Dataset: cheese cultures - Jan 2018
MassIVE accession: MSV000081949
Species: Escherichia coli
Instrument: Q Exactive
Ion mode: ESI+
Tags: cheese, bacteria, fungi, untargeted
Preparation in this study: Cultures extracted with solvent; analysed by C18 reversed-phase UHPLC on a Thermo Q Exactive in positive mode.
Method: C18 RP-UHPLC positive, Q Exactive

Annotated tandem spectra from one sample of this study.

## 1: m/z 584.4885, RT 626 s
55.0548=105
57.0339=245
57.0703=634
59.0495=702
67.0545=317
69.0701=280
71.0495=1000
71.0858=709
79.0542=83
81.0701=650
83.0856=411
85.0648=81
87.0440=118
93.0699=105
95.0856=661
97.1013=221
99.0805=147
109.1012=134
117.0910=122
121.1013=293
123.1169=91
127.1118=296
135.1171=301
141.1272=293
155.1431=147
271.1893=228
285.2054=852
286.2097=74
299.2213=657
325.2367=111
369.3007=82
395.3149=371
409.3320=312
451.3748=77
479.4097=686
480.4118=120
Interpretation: Level 3: TG 31:1 | C34H62O6 | [M+NH4]+.
Peak formulas, by exact mass: 55.0548 C4H7+ | 57.0339 C3H5O+ | 57.0703 C4H9+ | 59.0495 C3H7O+ | 67.0545 C5H7+ | 69.0701 C5H9+ | 71.0495 C4H7O+ | 71.0858 C5H11+ | 79.0542 C6H7+ | 81.0701 C6H9+ | 83.0856 C6H11+ | 85.0648 C5H9O+ | 87.0440 C4H7O2+ | 93.0699 C7H9+ | 95.0856 C7H11+ | 97.1013 C7H13+ | 99.0805 C6H11O+ | 109.1012 C8H13+ | 117.0910 C6H13O2+ | 121.1013 C9H13+ | 123.1169 C9H15+ | 127.1118 C8H15O+ | 135.1171 C10H15+ | 141.1272 C9H17O+ | 155.1431 C10H19O+ | 271.1893 C15H27O4+ | 285.2054 C16H29O4+ | 299.2213 C17H31O4+ | 325.2367 C19H33O4+ | 369.3007 C22H41O4+ | 395.3149 C24H43O4+ | 409.3320 C25H45O4+ | 479.4097 C30H55O4+

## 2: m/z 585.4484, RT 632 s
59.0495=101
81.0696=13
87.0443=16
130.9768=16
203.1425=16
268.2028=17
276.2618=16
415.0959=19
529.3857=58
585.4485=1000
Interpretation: The ion is C35H62NaO5+. This ion alone may not settle the call.
Peak formulas, by exact mass: 59.0495 C3H7O+ | 81.0696 C6H9+ | 87.0443 C4H7O2+ | 203.1425 C14H19O+ | 529.3857 C31H54NaO5+ (loss of C4H8) | 585.4485 C35H62NaO5+ (precursor)

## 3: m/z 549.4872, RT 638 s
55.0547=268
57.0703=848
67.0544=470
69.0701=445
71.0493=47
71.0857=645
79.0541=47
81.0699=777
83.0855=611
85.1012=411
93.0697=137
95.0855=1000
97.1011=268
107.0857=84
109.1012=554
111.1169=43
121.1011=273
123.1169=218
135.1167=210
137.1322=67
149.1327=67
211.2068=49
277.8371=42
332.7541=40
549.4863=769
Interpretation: The ion is C35H65O4+. Class: Glycerolipids.
Peak formulas, by exact mass: 55.0547 C4H7+ | 57.0703 C4H9+ | 67.0544 C5H7+ | 69.0701 C5H9+ | 71.0493 C4H7O+ | 71.0857 C5H11+ | 79.0541 C6H7+ | 81.0699 C6H9+ | 83.0855 C6H11+ | 85.1012 C6H13+ | 93.0697 C7H9+ | 95.0855 C7H11+ | 97.1011 C7H13+ | 107.0857 C8H11+ | 109.1012 C8H13+ | 111.1169 C8H15+ | 121.1011 C9H13+ | 123.1169 C9H15+ | 135.1167 C10H15+ | 137.1322 C10H17+ | 149.1327 C11H17+ | 549.4863 C35H65O4+ (precursor)

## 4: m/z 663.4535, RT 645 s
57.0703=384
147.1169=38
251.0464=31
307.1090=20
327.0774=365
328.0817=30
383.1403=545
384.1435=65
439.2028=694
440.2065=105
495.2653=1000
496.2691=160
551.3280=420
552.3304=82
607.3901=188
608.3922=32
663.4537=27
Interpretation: The ion is C42H64O4P+. Class: Organic phosphoric acids and derivatives.
Peak formulas, by exact mass: 57.0703 C4H9+ | 327.0774 C18H16O4P+ | 383.1403 C22H24O4P+ | 439.2028 C26H32O4P+ | 495.2653 C30H40O4P+ | 551.3280 C34H48O4P+ | 607.3901 C38H56O4P+ (loss of C4H8) | 663.4537 C42H64O4P+ (precursor)

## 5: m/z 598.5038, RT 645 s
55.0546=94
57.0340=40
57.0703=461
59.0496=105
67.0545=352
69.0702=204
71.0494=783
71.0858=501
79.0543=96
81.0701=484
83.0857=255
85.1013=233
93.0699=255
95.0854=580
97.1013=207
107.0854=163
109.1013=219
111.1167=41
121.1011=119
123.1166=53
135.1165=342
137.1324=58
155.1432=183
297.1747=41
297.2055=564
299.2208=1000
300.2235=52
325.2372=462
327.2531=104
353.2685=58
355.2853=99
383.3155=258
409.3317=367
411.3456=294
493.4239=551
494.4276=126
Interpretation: Lipid: TG 32:1 (C35H64O6, [M+NH4]+).
Peak formulas, by exact mass: 55.0546 C4H7+ | 57.0340 C3H5O+ | 57.0703 C4H9+ | 59.0496 C3H7O+ | 67.0545 C5H7+ | 69.0702 C5H9+ | 71.0494 C4H7O+ | 71.0858 C5H11+ | 79.0543 C6H7+ | 81.0701 C6H9+ | 83.0857 C6H11+ | 85.1013 C6H13+ | 93.0699 C7H9+ | 95.0854 C7H11+ | 97.1013 C7H13+ | 107.0854 C8H11+ | 109.1013 C8H13+ | 111.1167 C8H15+ | 121.1011 C9H13+ | 123.1166 C9H15+ | 135.1165 C10H15+ | 137.1324 C10H17+ | 155.1432 C10H19O+ | 297.2055 C17H29O4+ | 299.2208 C17H31O4+ | 325.2372 C19H33O4+ | 327.2531 C19H35O4+ | 353.2685 C21H37O4+ | 355.2853 C21H39O4+ | 383.3155 C23H43O4+ | 409.3317 C25H45O4+ | 411.3456 C25H47O4+ | 493.4239 C31H57O4+

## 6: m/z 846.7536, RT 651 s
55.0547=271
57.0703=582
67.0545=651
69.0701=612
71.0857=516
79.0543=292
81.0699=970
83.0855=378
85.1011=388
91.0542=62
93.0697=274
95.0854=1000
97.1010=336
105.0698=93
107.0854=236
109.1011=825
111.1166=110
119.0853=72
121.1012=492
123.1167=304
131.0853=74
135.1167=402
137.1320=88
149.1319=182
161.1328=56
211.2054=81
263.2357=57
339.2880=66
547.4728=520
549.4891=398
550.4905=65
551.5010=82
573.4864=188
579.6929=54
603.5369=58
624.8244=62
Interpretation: Ion C53H100NO6+, likely [M+NH4]+ of C53H96O6; structure open. Class: Glycerolipids.
Peak formulas, by exact mass: 55.0547 C4H7+ | 57.0703 C4H9+ | 67.0545 C5H7+ | 69.0701 C5H9+ | 71.0857 C5H11+ | 79.0543 C6H7+ | 81.0699 C6H9+ | 83.0855 C6H11+ | 85.1011 C6H13+ | 91.0542 C7H7+ | 93.0697 C7H9+ | 95.0854 C7H11+ | 97.1010 C7H13+ | 105.0698 C8H9+ | 107.0854 C8H11+ | 109.1011 C8H13+ | 111.1166 C8H15+ | 119.0853 C9H11+ | 121.1012 C9H13+ | 123.1167 C9H15+ | 131.0853 C10H11+ | 135.1167 C10H15+ | 137.1320 C10H17+ | 149.1319 C11H17+ | 161.1328 C12H17+ | 211.2054 C14H27O+ | 263.2357 C18H31O+ | 339.2880 C21H39O3+ | 547.4728 C35H63O4+ | 549.4891 C35H65O4+ | 551.5010 C35H67O4+ | 573.4864 C37H65O4+ | 603.5369 C39H71O4+

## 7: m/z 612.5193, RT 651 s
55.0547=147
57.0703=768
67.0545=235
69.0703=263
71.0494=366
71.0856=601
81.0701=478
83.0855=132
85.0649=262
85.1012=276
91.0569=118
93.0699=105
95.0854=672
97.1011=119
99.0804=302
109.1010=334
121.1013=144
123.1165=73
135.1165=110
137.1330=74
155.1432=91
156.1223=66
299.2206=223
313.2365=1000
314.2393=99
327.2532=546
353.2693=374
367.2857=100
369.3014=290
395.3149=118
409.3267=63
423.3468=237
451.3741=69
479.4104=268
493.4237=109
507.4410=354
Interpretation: [M+NH4]+ of TG 33:1, C36H66O6 (rule-based lipid annotation).
Peak formulas, by exact mass: 55.0547 C4H7+ | 57.0703 C4H9+ | 67.0545 C5H7+ | 69.0703 C5H9+ | 71.0494 C4H7O+ | 71.0856 C5H11+ | 81.0701 C6H9+ | 83.0855 C6H11+ | 85.0649 C5H9O+ | 85.1012 C6H13+ | 93.0699 C7H9+ | 95.0854 C7H11+ | 97.1011 C7H13+ | 99.0804 C6H11O+ | 109.1010 C8H13+ | 121.1013 C9H13+ | 123.1165 C9H15+ | 135.1165 C10H15+ | 137.1330 C10H17+ | 155.1432 C10H19O+ | 299.2206 C17H31O4+ | 313.2365 C18H33O4+ | 327.2532 C19H35O4+ | 353.2693 C21H37O4+ | 367.2857 C22H39O4+ | 369.3014 C22H41O4+ | 395.3149 C24H43O4+ | 423.3468 C26H47O4+ | 479.4104 C30H55O4+ | 493.4237 C31H57O4+ | 507.4410 C32H59O4+

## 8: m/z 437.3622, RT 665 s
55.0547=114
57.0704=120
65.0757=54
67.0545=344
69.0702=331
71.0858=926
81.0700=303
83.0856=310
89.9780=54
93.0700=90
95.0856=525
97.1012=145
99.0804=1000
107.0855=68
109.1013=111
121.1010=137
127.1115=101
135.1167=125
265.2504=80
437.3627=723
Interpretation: The ion is C27H49O4+. Class: Glycerolipids.
Peak formulas, by exact mass: 55.0547 C4H7+ | 57.0704 C4H9+ | 67.0545 C5H7+ | 69.0702 C5H9+ | 71.0858 C5H11+ | 81.0700 C6H9+ | 83.0856 C6H11+ | 93.0700 C7H9+ | 95.0856 C7H11+ | 97.1012 C7H13+ | 99.0804 C6H11O+ | 107.0855 C8H11+ | 109.1013 C8H13+ | 121.1010 C9H13+ | 127.1115 C8H15O+ | 135.1167 C10H15+ | 437.3627 C27H49O4+ (precursor)

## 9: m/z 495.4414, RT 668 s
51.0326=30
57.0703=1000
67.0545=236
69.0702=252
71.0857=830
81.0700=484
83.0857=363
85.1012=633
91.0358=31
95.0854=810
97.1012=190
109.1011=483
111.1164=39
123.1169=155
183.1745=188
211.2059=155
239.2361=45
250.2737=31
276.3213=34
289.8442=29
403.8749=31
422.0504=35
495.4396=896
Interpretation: The ion is C31H59O4+. Class: Glycerolipids.
Peak formulas, by exact mass: 57.0703 C4H9+ | 67.0545 C5H7+ | 69.0702 C5H9+ | 71.0857 C5H11+ | 81.0700 C6H9+ | 83.0857 C6H11+ | 85.1012 C6H13+ | 95.0854 C7H11+ | 97.1012 C7H13+ | 109.1011 C8H13+ | 123.1169 C9H15+ | 183.1745 C12H23O+ | 211.2059 C14H27O+ | 239.2361 C16H31O+ | 495.4396 C31H59O4+ (precursor)

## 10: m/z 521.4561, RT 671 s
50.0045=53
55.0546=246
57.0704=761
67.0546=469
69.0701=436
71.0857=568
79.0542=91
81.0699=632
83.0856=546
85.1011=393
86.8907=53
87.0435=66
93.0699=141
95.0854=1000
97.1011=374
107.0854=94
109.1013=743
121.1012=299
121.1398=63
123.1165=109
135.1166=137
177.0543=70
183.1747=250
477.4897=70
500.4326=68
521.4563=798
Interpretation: The ion is C33H61O4+. Class: Glycerolipids.
Peak formulas, by exact mass: 55.0546 C4H7+ | 57.0704 C4H9+ | 67.0546 C5H7+ | 69.0701 C5H9+ | 71.0857 C5H11+ | 79.0542 C6H7+ | 81.0699 C6H9+ | 83.0856 C6H11+ | 85.1011 C6H13+ | 87.0435 C4H7O2+ | 93.0699 C7H9+ | 95.0854 C7H11+ | 97.1011 C7H13+ | 107.0854 C8H11+ | 109.1013 C8H13+ | 121.1012 C9H13+ | 123.1165 C9H15+ | 135.1166 C10H15+ | 183.1747 C12H23O+ | 521.4563 C33H61O4+ (precursor)

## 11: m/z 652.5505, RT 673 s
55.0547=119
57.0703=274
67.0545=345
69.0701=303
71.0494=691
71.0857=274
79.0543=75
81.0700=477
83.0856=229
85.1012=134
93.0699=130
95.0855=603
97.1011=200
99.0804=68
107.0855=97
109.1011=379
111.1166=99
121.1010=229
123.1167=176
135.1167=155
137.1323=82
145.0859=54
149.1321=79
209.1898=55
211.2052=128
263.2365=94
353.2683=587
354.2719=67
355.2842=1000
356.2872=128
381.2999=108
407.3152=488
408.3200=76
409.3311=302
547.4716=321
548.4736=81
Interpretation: Lipid: TG 36:2 (C39H70O6, [M+NH4]+).
Peak formulas, by exact mass: 55.0547 C4H7+ | 57.0703 C4H9+ | 67.0545 C5H7+ | 69.0701 C5H9+ | 71.0494 C4H7O+ | 71.0857 C5H11+ | 79.0543 C6H7+ | 81.0700 C6H9+ | 83.0856 C6H11+ | 85.1012 C6H13+ | 93.0699 C7H9+ | 95.0855 C7H11+ | 97.1011 C7H13+ | 99.0804 C6H11O+ | 107.0855 C8H11+ | 109.1011 C8H13+ | 111.1166 C8H15+ | 121.1010 C9H13+ | 123.1167 C9H15+ | 135.1167 C10H15+ | 137.1323 C10H17+ | 145.0859 C7H13O3+ | 149.1321 C11H17+ | 209.1898 C14H25O+ | 211.2052 C14H27O+ | 263.2365 C18H31O+ | 353.2683 C21H37O4+ | 355.2842 C21H39O4+ | 381.2999 C23H41O4+ | 407.3152 C25H43O4+ | 409.3311 C25H45O4+ | 547.4716 C35H63O4+

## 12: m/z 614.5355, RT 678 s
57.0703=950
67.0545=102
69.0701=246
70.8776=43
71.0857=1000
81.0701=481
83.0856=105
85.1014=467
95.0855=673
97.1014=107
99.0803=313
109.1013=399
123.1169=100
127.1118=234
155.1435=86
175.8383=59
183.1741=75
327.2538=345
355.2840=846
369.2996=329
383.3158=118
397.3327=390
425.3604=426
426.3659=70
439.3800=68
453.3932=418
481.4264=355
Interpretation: triacylglycerol; TG 33:0; C36H68O6; [M+NH4]+. Only the total of carbons and double bonds is known.
Peak formulas, by exact mass: 57.0703 C4H9+ | 67.0545 C5H7+ | 69.0701 C5H9+ | 71.0857 C5H11+ | 81.0701 C6H9+ | 83.0856 C6H11+ | 85.1014 C6H13+ | 95.0855 C7H11+ | 97.1014 C7H13+ | 99.0803 C6H11O+ | 109.1013 C8H13+ | 123.1169 C9H15+ | 127.1118 C8H15O+ | 155.1435 C10H19O+ | 183.1741 C12H23O+ | 327.2538 C19H35O4+ | 355.2840 C21H39O4+ | 369.2996 C22H41O4+ | 383.3158 C23H43O4+ | 397.3327 C24H45O4+ | 425.3604 C26H49O4+ | 439.3800 C27H51O4+ | 453.3932 C28H53O4+ | 481.4264 C30H57O4+

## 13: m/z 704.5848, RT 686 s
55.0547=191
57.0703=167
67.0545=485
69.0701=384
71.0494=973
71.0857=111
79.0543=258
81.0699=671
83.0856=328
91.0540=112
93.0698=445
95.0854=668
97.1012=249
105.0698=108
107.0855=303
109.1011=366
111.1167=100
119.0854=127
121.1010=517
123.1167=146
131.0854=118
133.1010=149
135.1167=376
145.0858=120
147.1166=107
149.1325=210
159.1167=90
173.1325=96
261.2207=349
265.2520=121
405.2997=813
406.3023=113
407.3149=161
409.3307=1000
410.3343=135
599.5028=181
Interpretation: Ion C43H78NO6+, likely [M+NH4]+ of C43H74O6; structure open.
Peak formulas, by exact mass: 55.0547 C4H7+ | 57.0703 C4H9+ | 67.0545 C5H7+ | 69.0701 C5H9+ | 71.0494 C4H7O+ | 71.0857 C5H11+ | 79.0543 C6H7+ | 81.0699 C6H9+ | 83.0856 C6H11+ | 91.0540 C7H7+ | 93.0698 C7H9+ | 95.0854 C7H11+ | 97.1012 C7H13+ | 105.0698 C8H9+ | 107.0855 C8H11+ | 109.1011 C8H13+ | 111.1167 C8H15+ | 119.0854 C9H11+ | 121.1010 C9H13+ | 123.1167 C9H15+ | 131.0854 C10H11+ | 133.1010 C10H13+ | 135.1167 C10H15+ | 145.0858 C7H13O3+ | 147.1166 C11H15+ | 149.1325 C11H17+ | 159.1167 C12H15+ | 173.1325 C13H17+ | 261.2207 C18H29O+ | 265.2520 C18H33O+ | 405.2997 C25H41O4+ | 407.3149 C25H43O4+ | 409.3307 C25H45O4+ | 599.5028 C39H67O4+

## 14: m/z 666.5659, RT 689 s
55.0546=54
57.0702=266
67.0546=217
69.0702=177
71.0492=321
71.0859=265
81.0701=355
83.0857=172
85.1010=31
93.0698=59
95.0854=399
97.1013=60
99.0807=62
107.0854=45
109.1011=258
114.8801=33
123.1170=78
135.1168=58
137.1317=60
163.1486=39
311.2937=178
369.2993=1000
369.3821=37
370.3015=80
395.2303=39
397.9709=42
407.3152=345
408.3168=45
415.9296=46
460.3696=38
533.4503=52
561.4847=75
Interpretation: Ion C40H76NO6+, likely [M+NH4]+ of C40H72O6; structure open. Class: Glycerolipids.
Peak formulas, by exact mass: 55.0546 C4H7+ | 57.0702 C4H9+ | 67.0546 C5H7+ | 69.0702 C5H9+ | 71.0492 C4H7O+ | 71.0859 C5H11+ | 81.0701 C6H9+ | 83.0857 C6H11+ | 93.0698 C7H9+ | 95.0854 C7H11+ | 97.1013 C7H13+ | 99.0807 C6H11O+ | 107.0854 C8H11+ | 109.1011 C8H13+ | 123.1170 C9H15+ | 135.1168 C10H15+ | 137.1317 C10H17+ | 311.2937 C20H39O2+ | 369.2993 C22H41O4+ | 407.3152 C25H43O4+ | 561.4847 C36H65O4+

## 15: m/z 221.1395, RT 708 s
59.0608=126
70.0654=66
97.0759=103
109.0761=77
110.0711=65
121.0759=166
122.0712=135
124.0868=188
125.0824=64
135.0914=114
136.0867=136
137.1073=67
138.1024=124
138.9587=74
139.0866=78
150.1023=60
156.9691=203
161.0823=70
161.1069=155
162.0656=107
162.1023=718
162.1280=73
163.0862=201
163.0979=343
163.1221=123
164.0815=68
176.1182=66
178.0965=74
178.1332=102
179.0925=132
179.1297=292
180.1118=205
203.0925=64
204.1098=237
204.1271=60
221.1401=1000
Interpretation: Tentative composition C11H17N4O+.
Peak formulas, by exact mass: 59.0608 C2H7N2+ | 70.0654 C4H8N+ | 97.0759 C5H9N2+ | 109.0761 C6H9N2+ | 110.0711 C5H8N3+ | 121.0759 C7H9N2+ | 122.0712 C6H8N3+ (loss of C5H9NO) | 124.0868 C6H10N3+ (loss of C5H7NO) | 125.0824 C5H9N4+ (loss of C6H8O) | 135.0914 C8H11N2+ (loss of C3H6N2O) | 136.0867 C7H10N3+ (loss of C4H7NO) | 137.1073 C8H13N2+ (loss of C3H4N2O) | 138.1024 C7H12N3+ (loss of C4H5NO) | 139.0866 C7H11N2O+ (loss of C4H6N2) | 150.1023 C8H12N3+ (loss of C3H5NO) | 161.0823 C8H9N4+ (loss of C3H8O) | 161.1069 C10H13N2+ (loss of CH4N2O) | 162.0656 C8H8N3O+ (loss of C3H9N) | 162.1023 C9H12N3+ (loss of C2H5NO) | 163.0862 C9H11N2O+ (loss of C2H6N2) | 163.0979 C8H11N4+ (loss of C3H6O) | 163.1221 C10H15N2+ (loss of CH2N2O) | 164.0815 C8H10N3O+ (loss of C3H7N) | 176.1182 C10H14N3+ (loss of CH3NO) | 178.0965 C9H12N3O+ (loss of C2H5N) | 178.1332 C10H16N3+ (loss of HNCO) | 179.0925 C8H11N4O+ (loss of C3H6) | 179.1297 C9H15N4+ (loss of C2H2O) | 221.1401 C11H17N4O+ (precursor)

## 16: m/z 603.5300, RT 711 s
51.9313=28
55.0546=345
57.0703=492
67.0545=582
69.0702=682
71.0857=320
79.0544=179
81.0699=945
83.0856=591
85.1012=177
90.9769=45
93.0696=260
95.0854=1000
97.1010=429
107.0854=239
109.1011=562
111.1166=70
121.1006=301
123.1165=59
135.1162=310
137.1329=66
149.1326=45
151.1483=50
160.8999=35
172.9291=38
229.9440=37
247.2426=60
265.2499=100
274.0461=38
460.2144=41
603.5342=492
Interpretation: Ion C39H71O4+, likely [M+H-H2O]+ of C39H72O5; structure open. Class: Glycerolipids.
Peak formulas, by exact mass: 55.0546 C4H7+ | 57.0703 C4H9+ | 67.0545 C5H7+ | 69.0702 C5H9+ | 71.0857 C5H11+ | 79.0544 C6H7+ | 81.0699 C6H9+ | 83.0856 C6H11+ | 85.1012 C6H13+ | 93.0696 C7H9+ | 95.0854 C7H11+ | 97.1010 C7H13+ | 107.0854 C8H11+ | 109.1011 C8H13+ | 111.1166 C8H15+ | 121.1006 C9H13+ | 123.1165 C9H15+ | 135.1162 C10H15+ | 137.1329 C10H17+ | 149.1326 C11H17+ | 151.1483 C11H19+ | 247.2426 C18H31+ | 603.5342 C39H71O4+ (precursor)
